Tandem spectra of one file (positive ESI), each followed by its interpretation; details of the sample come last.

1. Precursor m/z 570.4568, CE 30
133.086[100.00%] = C6H13O3+;89.059[89.89%] = C4H9O2+
371.229[18.44%];177.112[17.08%] = C8H17O4+
90.908[10.70%]
Assignment: Ion C29H64NO9+, likely [M+NH4]+ of C29H60O9; structure open. RT 1271 s.
Candidates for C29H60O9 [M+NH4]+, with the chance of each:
  CCCCCCCCCCCC(C)OCCOCCOCCOCCOCCOCCOCCOCCO: 26%
  CCCCCCCCCCCCCOCCOCCOCCOCCOCCOCCOCCOCCO: 14%
  CCCCCCCCCCC(CC)OCCOCCOCCOCCOCCOCCOCCOCCO (in silico): 4%
  CCCCCCC(CCCCCC)OCCOCCOCCOCCOCCOCCOCCOCCO (in silico): 3%
  none of these: 53%

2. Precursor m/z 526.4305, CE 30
133.086[100.00%];89.059[90.58%]
177.113[28.39%];327.200[19.03%] = C14H31O8+ (loss of C13H29N)
314.778[10.93%]
Assignment: Ion C27H60NO8+, likely [M+NH4]+ of C27H56O8; structure open. RT 1271 s.
Candidates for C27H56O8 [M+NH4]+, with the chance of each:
  CCCCCCCCCCCCCOCCOCCOCCOCCOCCOCCOCCO: 19%
  CCCCCCCCCCCC(C)OCCOCCOCCOCCOCCOCCOCCO (in silico): 10%
  none of these: 71%

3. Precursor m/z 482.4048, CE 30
89.060[100.00%];133.086[89.01%]
283.174[54.00%] = C12H27O7+ (loss of C13H29N);177.113[38.16%]
83.912[18.42%];53.995[17.50%]
256.315[17.11%];137.964[16.31%]
Assignment: Ion C25H56NO7+, likely [M+NH4]+ of C25H52O7; structure open. Class: Organooxygen compounds. RT 1271 s.
Candidates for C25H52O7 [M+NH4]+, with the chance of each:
  CCCCCCCCCCCCCOCCOCCOCCOCCOCCOCCO: 28%
  CCCCCCCCCCCC(C)OCCOCCOCCOCCOCCOCCO (in silico): 6%
  none of these: 66%

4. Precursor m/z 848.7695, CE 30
563.505[100.00%];589.523[51.56%]
575.502[33.37%] = C37H67O4+;95.085[21.50%] = C7H11+
842.463[21.24%];149.132[19.63%] = C11H17+
266.992[18.73%];108.113[18.58%]
123.047[18.04%];109.101[18.02%] = C8H13+
186.993[17.81%];234.859[17.71%]
338.729[16.88%];745.950[16.63%]
Assignment: triacylglycerol; TG 50:2; C53H98O6; [M+NH4]+. RT 1271 s.

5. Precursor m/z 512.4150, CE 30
133.086[100.00%] = C6H13O3+;89.059[92.87%] = C4H9O2+
327.199[50.05%];177.111[36.35%] = C8H17O4+
88.112[25.27%];261.712[19.87%]
263.282[15.86%]
Assignment: Ion formula C26H58NO8+; adduct and structure open. RT 1272 s.

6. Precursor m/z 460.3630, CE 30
159.066[100.00%] = C7H11O4+;102.128[61.91%]
383.316[56.20%];88.112[52.25%]
119.086[48.29%] = C9H11+;177.027[43.99%]
270.135[38.84%]
Assignment: Ion formula C25H50NO6+; adduct and structure open. RT 1272 s.

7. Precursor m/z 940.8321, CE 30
619.565[100.00%] = C40H75O4+;627.533[99.95%] = C41H71O4+
109.101[56.20%] = C8H13+;639.538[52.29%]
641.550[43.82%] = C42H73O4+;617.552[40.94%]
621.582[37.77%] = C40H77O4+;611.504[35.82%] = C40H67O4+
121.101[31.74%] = C9H13+;287.236[30.54%] = C20H31O+
149.133[30.13%] = C11H17+;107.086[27.27%] = C8H11+
133.101[26.12%] = C10H13+;119.085[26.00%] = C9H11+
135.117[25.32%] = C10H15+;655.559[25.02%]
201.164[20.81%] = C15H21+;123.117[20.67%] = C9H15+
159.117[17.69%] = C12H15+;163.148[17.46%] = C12H19+
147.117[16.11%] = C11H15+;161.132[15.17%] = C12H17+
Assignment: Ion formula probably C60H110NO6+. RT 1273 s.

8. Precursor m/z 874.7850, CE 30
589.520[100.00%];575.505[42.68%]
95.085[25.39%] = C7H11+;109.101[18.41%] = C8H13+
97.101[18.20%] = C7H13+;121.101[16.82%] = C9H13+
135.117[15.08%] = C10H15+;123.117[8.98%] = C9H15+
590.527[7.79%];233.231[7.46%]
137.133[7.40%] = C10H17+;603.531[7.36%]
113.095[7.31%] = C7H13O+;265.254[6.45%]
139.881[6.18%];592.536[6.18%]
477.038[5.70%]
Assignment: [M+NH4]+ of TG 52:3, C55H100O6 (rule-based lipid annotation). RT 1273 s.

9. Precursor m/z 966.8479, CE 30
647.595[100.00%] = C42H79O4+;201.164[35.86%] = C15H21+
131.086[32.23%] = C10H11+;339.289[26.93%] = C21H39O3+
145.102[26.86%] = C11H13+;383.355[24.87%]
623.509[24.32%] = C37H69NO6+•;119.086[24.12%] = C9H11+
109.102[22.23%] = C8H13+;285.220[19.42%] = C20H29O+
102.128[19.30%];667.590[18.19%] = C44H77NO3+•
648.605[16.98%] = C45H78NO+;113.860[15.72%]
102.139[14.64%]
Assignment: Ion formula C62H112NO6+; adduct and structure open. RT 1275 s.

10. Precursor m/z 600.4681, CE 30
133.085[100.00%] = C6H13O3+;89.059[98.93%] = C4H9O2+
88.112[29.88%];177.113[24.67%]
135.029[20.76%] = C4H7O5+;74.950[20.18%]
464.018[18.92%];199.789[18.19%]
279.042[17.97%]
Assignment: Ion formula C30H66NO10+; adduct and structure open. RT 1275 s.

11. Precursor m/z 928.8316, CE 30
615.534[100.00%] = C40H71O4+;631.565[41.70%] = C41H75O4+
109.101[16.48%] = C8H13+;643.565[11.38%] = C42H75O4+
121.101[10.99%] = C9H13+;135.117[10.46%] = C10H15+
97.101[9.92%] = C7H13+;123.117[9.14%] = C9H15+
279.268[7.77%] = C19H35O+;603.533[7.43%] = C39H71O4+
263.237[6.95%] = C18H31O+;616.534[6.90%]
107.085[6.43%] = C8H11+;633.580[6.19%] = C41H77O4+
353.305[6.02%] = C22H41O3+;149.132[5.82%] = C11H17+
163.147[5.58%] = C12H19+;111.117[4.58%] = C8H15+
137.132[4.19%] = C10H17+;605.553[3.71%]
177.164[3.51%];607.561[3.42%]
Assignment: Lipid: TG 56:4 (C59H106O6, [M+NH4]+). RT 1277 s.

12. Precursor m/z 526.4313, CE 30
133.086[100.00%];89.060[82.76%]
177.112[30.59%];327.201[24.05%] = C14H31O8+ (loss of C13H29N)
88.112[13.99%];67.956[9.63%]
354.370[9.24%];83.071[9.07%]
77.974[8.12%];70.885[7.95%]
Assignment: Ion C27H60NO8+, likely [M+NH4]+ of C27H56O8; structure open. RT 1277 s.
Candidates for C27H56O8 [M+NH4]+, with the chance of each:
  CCCCCCCCCCCCCOCCOCCOCCOCCOCCOCCOCCO: 19%
  CCCCCCCCCCCC(C)OCCOCCOCCOCCOCCOCCOCCO (in silico): 10%
  none of these: 71%

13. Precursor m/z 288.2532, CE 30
106.086[100.00%] = C4H12NO2+ (loss of C12H22O);88.076[55.47%] = C4H10NO+
227.201[23.73%];112.060[16.04%]
212.081[15.47%];256.235[14.23%]
Assignment: [M+H]+ of C16H33NO3: Lauryl diethanolamide, CCCCCCCCCCCC(=O)N(CCO)CCO, or an isomer much like it. RT 1277 s.
Candidates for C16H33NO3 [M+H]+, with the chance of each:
  Lauryl diethanolamide, CCCCCCCCCCCC(=O)N(CCO)CCO: 16%
  none of these: 84%

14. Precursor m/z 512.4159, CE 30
133.086[100.00%] = C6H13O3+;89.060[78.66%] = C4H9O2+
327.201[32.67%] = C14H31O8+ (loss of C12H27N);83.937[18.37%]
370.282[17.35%];102.128[17.20%]
250.723[16.27%]
Assignment: Ion C26H58NO8+, likely [M+NH4]+ of C26H54O8; structure open. Class: Organooxygen compounds. RT 1278 s.
Candidates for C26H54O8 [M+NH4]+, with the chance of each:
  Dodecylheptaglycol, CCCCCCCCCCCCOCCOCCOCCOCCOCCOCCOCCO: 30%
  CCCCCCCCCCC(C)OCCOCCOCCOCCOCCOCCOCCO (in silico): 5%
  none of these: 65%

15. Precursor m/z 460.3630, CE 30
159.065[100.00%] = C7H11O4+;119.085[89.89%] = C9H11+
383.314[80.81%] = C23H43O4+ (loss of C2H7NO2);88.112[51.71%]
60.005[45.48%];102.128[42.43%]
Assignment: Ion formula C25H50NO6+; adduct and structure open. RT 1279 s.

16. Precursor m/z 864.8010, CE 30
591.534[100.00%] = C38H71O4+;579.534[79.15%] = C37H71O4+
563.503[79.05%] = C36H67O4+;95.085[30.08%] = C7H11+
577.519[30.00%] = C37H69O4+;551.503[28.98%] = C35H67O4+
109.101[21.94%] = C8H13+;97.101[13.88%] = C7H13+
619.565[12.45%] = C40H75O4+;123.117[11.89%] = C9H15+
239.237[10.07%] = C16H31O+;135.117[8.60%] = C10H15+
605.550[8.40%] = C39H73O4+;137.132[8.28%] = C10H17+
111.117[7.78%] = C8H15+;565.518[7.42%] = C36H69O4+
121.101[7.16%] = C9H13+;592.538[6.67%]
535.473[6.28%];580.537[5.54%]
564.507[5.17%];251.237[5.01%] = C17H31O+
Assignment: triacylglycerol; TG 51:1; C54H102O6; [M+NH4]+. Sum composition; the individual chains are not resolved. RT 1280 s.

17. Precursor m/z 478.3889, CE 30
88.112[100.00%] = C5H14N+
Assignment: Ion formula C29H52NO4+; adduct and structure open. Class: Steroids and steroid derivatives. RT 1280 s.

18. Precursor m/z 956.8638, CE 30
643.566[100.00%] = C42H75O4+;631.567[67.33%]
657.580[64.11%] = C43H77O4+;629.550[47.75%] = C41H73O4+
659.598[43.41%] = C43H79O4+;109.101[38.89%] = C8H13+
633.582[31.27%] = C41H77O4+;123.117[25.05%] = C9H15+
135.117[24.15%] = C10H15+;121.101[21.53%] = C9H13+
627.540[21.52%];601.522[20.34%]
149.133[17.00%] = C11H17+;137.133[15.16%] = C10H17+
279.268[13.73%] = C19H35O+;599.506[11.93%]
655.569[11.59%];107.085[11.57%] = C8H11+
645.578[9.75%];119.085[9.73%] = C9H11+
263.237[9.08%] = C18H31O+;161.133[9.00%]
Assignment: Ion formula C61H114NO6+; adduct and structure open. RT 1280 s.

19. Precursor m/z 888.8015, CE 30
603.534[100.00%] = C39H71O4+;575.503[42.87%] = C37H67O4+
589.517[34.72%] = C38H69O4+;95.085[29.32%] = C7H11+
121.102[15.88%] = C9H13+;135.117[15.21%] = C10H15+
109.101[14.97%] = C8H13+;111.117[14.50%] = C8H15+
97.101[13.12%] = C7H13+;149.133[11.88%]
123.117[10.92%] = C9H15+;604.538[10.52%]
591.537[10.42%];137.132[8.63%] = C10H17+
888.806[8.61%] = C56H106NO6+ (precursor);606.556[6.80%]
251.237[6.77%] = C17H31O+;618.561[6.23%]
151.148[5.89%] = C11H19+;279.268[5.66%] = C19H35O+
617.558[4.77%];265.254[4.57%]
Assignment: Level 3: TG 53:3 | C56H102O6 | [M+NH4]+. RT 1280 s.

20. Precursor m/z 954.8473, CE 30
635.599[100.00%] = C44H77NO+•;109.101[53.42%] = C8H13+
641.548[50.44%] = C42H73O4+;131.086[33.81%] = C10H11+
121.101[33.76%] = C9H13+;201.165[30.37%]
633.585[28.42%];119.086[27.73%] = C9H11+
159.117[26.86%] = C12H15+;631.565[22.86%] = C41H75O4+
117.070[21.67%] = C9H9+;135.117[21.63%] = C10H15+
105.070[20.35%] = C8H9+;161.133[19.97%] = C12H17+
133.101[18.64%] = C10H13+;341.302[17.68%]
173.131[16.93%];285.221[15.87%] = C20H29O+
123.117[15.77%] = C9H15+;199.149[15.44%]
625.511[14.89%];611.501[14.59%] = C40H67O4+
Assignment: Ion formula C61H112NO6+; adduct and structure open. Class: Glycerolipids. RT 1280 s.

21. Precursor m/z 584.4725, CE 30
89.060[100.00%] = C4H9O2+;133.086[97.36%] = C6H13O3+
371.229[31.23%];88.112[20.23%]
371.752[19.92%];537.156[16.67%]
Assignment: Ion formula C30H66NO9+; adduct and structure open. RT 1281 s.

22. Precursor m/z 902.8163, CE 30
603.536[100.00%];617.549[97.75%] = C40H73O4+
589.519[85.69%] = C38H69O4+;95.085[29.96%] = C7H11+
97.101[27.03%] = C7H13+;109.101[23.43%] = C8H13+
121.101[18.05%] = C9H13+;265.252[17.38%] = C18H33O+
135.116[16.26%] = C10H15+;123.117[12.74%] = C9H15+
111.117[11.69%] = C8H15+;618.557[9.82%]
149.133[7.89%] = C11H17+;137.133[7.65%] = C10H17+
590.528[6.92%];604.547[5.57%]
605.559[5.34%];353.307[5.30%]
617.421[5.25%];575.504[4.81%]
107.086[4.39%] = C8H11+;111.079[4.26%] = C7H11O+
Assignment: [M+NH4]+ of TG 54:3, C57H104O6 (rule-based lipid annotation). RT 1282 s.

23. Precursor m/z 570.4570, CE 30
89.060[100.00%] = C4H9O2+;133.086[95.07%] = C6H13O3+
177.112[38.43%] = C8H17O4+;371.229[16.81%]
88.112[10.43%];559.981[9.59%]
453.254[7.99%]
Assignment: Ion C29H64NO9+, likely [M+NH4]+ of C29H60O9; structure open. RT 1282 s.
Candidates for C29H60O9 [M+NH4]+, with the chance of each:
  CCCCCCCCCCCC(C)OCCOCCOCCOCCOCCOCCOCCOCCO: 26%
  CCCCCCCCCCCCCOCCOCCOCCOCCOCCOCCOCCOCCO: 14%
  CCCCCCCCCCC(CC)OCCOCCOCCOCCOCCOCCOCCOCCO (in silico): 4%
  CCCCCCC(CCCCCC)OCCOCCOCCOCCOCCOCCOCCOCCO (in silico): 3%
  none of these: 53%

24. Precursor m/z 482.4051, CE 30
89.060[100.00%];133.086[75.10%]
283.175[50.10%] = C12H27O7+ (loss of C13H29N);177.113[24.52%]
283.281[12.81%];102.128[11.87%]
442.534[10.83%];470.274[10.59%]
Assignment: Ion C25H56NO7+, likely [M+NH4]+ of C25H52O7; structure open. RT 1282 s.
Candidates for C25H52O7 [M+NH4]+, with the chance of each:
  CCCCCCCCCCCCCOCCOCCOCCOCCOCCOCCO: 28%
  CCCCCCCCCCCC(C)OCCOCCOCCOCCOCCOCCO (in silico): 6%
  none of these: 66%

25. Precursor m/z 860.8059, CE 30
577.517[100.00%] = C37H69O4+;563.494[28.98%]
95.085[28.71%] = C7H11+;109.101[25.49%] = C8H13+
576.512[25.24%];135.117[23.45%] = C10H15+
603.540[23.27%];575.502[22.28%] = C37H67O4+
97.101[19.02%] = C7H13+;549.486[17.98%] = C35H65O4+
589.523[17.03%]
Assignment: Ion formula probably C55H106NO5+. RT 1283 s.

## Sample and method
Organism or sample type: Caenorhabditis elegans
Mass spectrometer: Thermo Orbitrap ID-X Tribrid
Method: positive mode lipidomics, C18
Time: day 1 adult
Genotype: wild type
Material: whole worms (day 1 adults)
Medium: NGM plates with OP50, 51 mM NaCl
Run details: sample source: C.Elegans tissue
Project: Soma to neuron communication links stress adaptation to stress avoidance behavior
